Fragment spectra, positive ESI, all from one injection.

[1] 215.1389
70.0658;199 [C4H8N+ pyrrolinium (proline/pyrrolidine immonium)]
72.0814;606 [C4H10N+ valine immonium]
84.0814;47 [C5H10N+]
116.0708;1000 [C5H10NO2+ (*N1CCCC1C(=O)O)]
215.1388;152 [C10H19N2O3+ (precursor)]
Level 2: Valylproline | C10H18N2O3 | [M+H]+ | CC(C)C(N)C(=O)N1CCCC1C(=O)O. Compound class: Organic acids and derivatives > Carboxylic acids and derivatives. Retention 0.4 min.

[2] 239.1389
55.0549;24 [C4H7+]
70.0658;69 [C4H8N+]
71.0497;30 [C4H7O+]
72.0812;30 [C4H10N+]
84.0814;47 [C5H10N+]
96.0449;24 [C5H6NO+]
101.0597;31 [C5H9O2+]
110.0712;27
123.0918;565 [C7H11N2+]
135.0915;77 [C8H11N2+]
136.0757;50 [C8H10NO+]
139.0865;30 [C7H11N2O+]
150.1151;30
163.0864;27 [C9H11N2O+]
167.1177;36 [C9H15N2O+]
179.0556;33
179.1542;159
180.1572;31
193.0966;24 [C10H13N2O2+]
193.1333;44 [C11H17N2O+]
195.1128;55 [C10H15N2O2+]
220.0961;24
221.1757;40
224.0905;64
239.1383;1000 [C12H19N2O3+ (precursor)]
Tentative composition C12H19N2O3+. (p = 0.78). Retention 0.5 min.

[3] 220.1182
60.0452;109
72.0451;86 [C3H6NO+]
85.0654;80 [C5H9O+]
86.0970;103 [C5H12N+]
90.0555;1000 [C3H8NO2+]
98.0240;49 [C4H4NO2+]
103.0758;76 [C5H11O2+ (*C(O)C(C)(C)CO)]
116.0346;140 [C4H6NO3+ (*C(=O)NCCC(=O)O)]
124.0760;114 [C7H10NO+]
132.1021;85
142.0862;54 [C7H12NO2+]
173.1285;49
175.0869;79
184.0970;209 [C9H14NO3+]
202.1075;282 [C9H16NO4+]
220.1184;273 [C9H18NO5+ (precursor)]
[M+H]+, C9H17NO5, CC(C)(CO)C(O)C(=O)NCCC(=O)O, pantothenic acid [level 2]. (Organic oxygen compounds / Organooxygen compounds). Retention 0.5 min.

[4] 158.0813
55.9352;93
70.0658;94 [C4H8N+]
86.0971;77 [C5H12N+]
95.0860;50
97.0080;121
98.0605;1000 [C5H8NO+]
99.0810;46 [C6H11O+]
106.9923;75
112.0760;55 [C6H10NO+]
112.1124;165
125.0027;236
128.9509;105
140.0707;581 [C7H10NO2+]
140.1070;92
141.0739;42
142.1228;116
146.9613;109
153.9561;51
158.0822;76 [C7H12NO3+ (precursor)]
C7H12NO3+; most likely C7H11NO3 as [M+H]+. No structure assigned. (p = 0.94). Retention 0.5 min.
Chance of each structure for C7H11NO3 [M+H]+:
- N-acetylproline, CC(=O)N1CCCC1C(=O)O: 0.07
- 2-oxo-1-pyrrolidinepropionate, O=C(O)CCN1CCCC1=O: 0.05
- other: 0.88

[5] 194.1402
135.0442;121
135.0918;1000 [C8H11N2+]
166.0724;51
194.1401;175 [C9H16N5+ (precursor)]
C9H16N5+; most likely C9H15N5 as [M+H]+. No structure assigned. (p = 0.92). Retention 0.6 min.

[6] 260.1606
56.0504;80 [C3H6N+]
70.0657;96 [C4H8N+]
72.0816;66 [C4H10N+]
83.0607;349 [C4H7N2+]
84.0450;452 [C4H6NO+]
84.0814;332 [C5H10N+]
85.0655;99
86.0970;874 [C5H12N+]
96.0449;86 [C5H6NO+]
99.0445;240 [C5H7O2+]
101.0713;124 [C4H9N2O+]
129.1023;194 [C6H13N2O+]
130.0503;81 [C5H8NO3+]
130.0866;158 [C6H12NO2+]
132.1019;384 [C6H14NO2+]
147.1130;217 [C6H15N2O2+]
196.1452;132 [C10H18N3O+]
197.1286;561 [C10H17N2O2+]
214.1079;100 [C10H16NO4+]
242.1502;1000 [C11H20N3O3+]
243.1327;327
C11H22N3O4+; most likely C11H21N3O4 as [M+H]+. No structure assigned. (p = 0.94). Retention 0.6 min.
Chance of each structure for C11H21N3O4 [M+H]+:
- Gln-Ile, CCC(C)C(NC(=O)C(N)CCC(N)=O)C(=O)O: 0.10
- Gln-Leu, CC(C)CC(NC(=O)C(N)CCC(N)=O)C(=O)O: 0.06
- other: 0.84

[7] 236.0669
70.0658;58
72.0816;89
84.0816;60
101.0601;66
107.0495;84 [C7H7O+]
109.0276;44
114.1031;68
120.0808;304 [C8H10N+]
135.0917;50
160.0499;49 [C8H6N3O+]
166.9481;42
178.0614;243 [C8H8N3O2+]
190.0616;266 [C9H8N3O2+]
218.0560;1000 [C10H8N3O3+]
220.1332;138
236.0685;183 [C10H10N3O4+ (precursor)]
C10H10N3O4+; most likely C10H9N3O4 as [M+H]+. No structure assigned. (p = 0.90). Retention 0.6 min.

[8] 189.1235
70.0658;43 [C4H8N+]
86.0970;1000 [C5H12N+]
87.1007;46
132.1020;689 [C6H14NO2+]
143.1182;338 [C7H15N2O+]
162.0544;86
C8H17N2O3+; most likely C8H16N2O3 as [M+H]+. No structure assigned. Class: Carboxylic acids and derivatives. (p = 0.97). Retention 0.6 min.
Chance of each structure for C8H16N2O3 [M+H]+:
- Gly-Ile, CCC(C)C(NC(=O)CN)C(=O)O: 0.15
- Gly-Leu, CC(C)CC(NC(=O)CN)C(=O)O: 0.12
- other: 0.73

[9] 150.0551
56.9655;9
65.0395;8 [C5H5+]
79.0548;11 [C6H7+]
89.9404;11
90.9036;9
91.0546;12 [C7H7+]
94.0658;9 [C6H8N+]
95.0496;24 [C6H7O+]
99.0039;18
105.9638;12
107.0495;14 [C7H7O+]
116.9665;10
121.0284;18 [C7H5O2+]
121.0525;14 [C7H7NO+•]
121.0648;11
122.0195;67
122.0604;110 [C7H8NO+]
123.0442;9 [C7H7O2+]
125.9612;19
130.9667;18
132.0034;14
132.0444;17 [C8H6NO+]
133.0285;21 [C8H5O2+]
133.0630;8
140.0343;18
150.0550;1000 [C8H8NO2+ (precursor)]
The ion is C8H8NO2+. (p = 0.99). Retention 0.6 min.

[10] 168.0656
69.0706;929 [C5H9+]
70.0659;194 [C4H8N+]
95.0496;108 [C6H7O+]
97.0653;69 [C6H9O+]
112.0761;379 [C6H10NO+]
116.9663;45
123.0442;44 [C7H7O2+]
126.0554;50 [C6H8NO2+]
139.1230;48
139.9825;40
140.0343;747 [C6H6NO3+]
140.0707;1000 [C7H10NO2+]
141.0375;88
141.0738;52
168.0657;302 [C8H10NO3+ (precursor)]
The ion is C8H10NO3+. (p = 0.99). Retention 0.6 min.

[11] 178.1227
58.0659;170 [C3H8N+]
91.0547;131 [C7H7+]
98.9842;102
119.0493;500 [C8H7O+]
135.0918;219
178.1228;1000 [C11H16NO+ (precursor)]
C11H16NO+; most likely C11H15NO as [M+H]+. No structure assigned. (p = 0.92). Retention 1.0 min.
Chance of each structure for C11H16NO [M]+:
- trimethyl(phenacyl)azanium, C[N+](C)(C)CC(=O)c1ccccc1: 0.07
- [(E)-2-(4-hydroxyphenyl)ethenyl]-trimethylazanium, C[N+](C)(C)C=Cc1ccc(O)cc1: 0.05
- other: 0.88

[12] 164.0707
57.0540;39
67.0547;32 [C5H7+]
75.0157;40
89.0512;36
123.0443;144 [C7H7O2+]
129.0202;38
136.0758;135 [C8H10NO+]
137.0595;490 [C8H9O2+]
141.9673;35
141.9780;111
146.0602;56 [C9H8NO+]
147.0442;66 [C9H7O2+]
149.8909;36
164.0706;1000 [C9H10NO2+ (precursor)]
The ion is C9H10NO2+. (p = 0.99). Retention 1.2 min.

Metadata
Source: Rattus norvegicus
Instrument: Q Exactive
Preparation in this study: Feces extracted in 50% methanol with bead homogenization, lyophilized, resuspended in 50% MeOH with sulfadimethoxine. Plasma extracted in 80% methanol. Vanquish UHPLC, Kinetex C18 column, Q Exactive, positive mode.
Time: time point 3
Material: feces
Treatment: prebiotic diet (GOS and polydextrose)
Latitude and longitude as deposited: 42.06 N, 87.67 W
Sleep: sleep deprivation
Extract: methanol-water methanol-water (1:1)
Strain: Sprague Dawley
Method: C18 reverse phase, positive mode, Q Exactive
Title: ONR Primary - Stool and Plasma
Tags: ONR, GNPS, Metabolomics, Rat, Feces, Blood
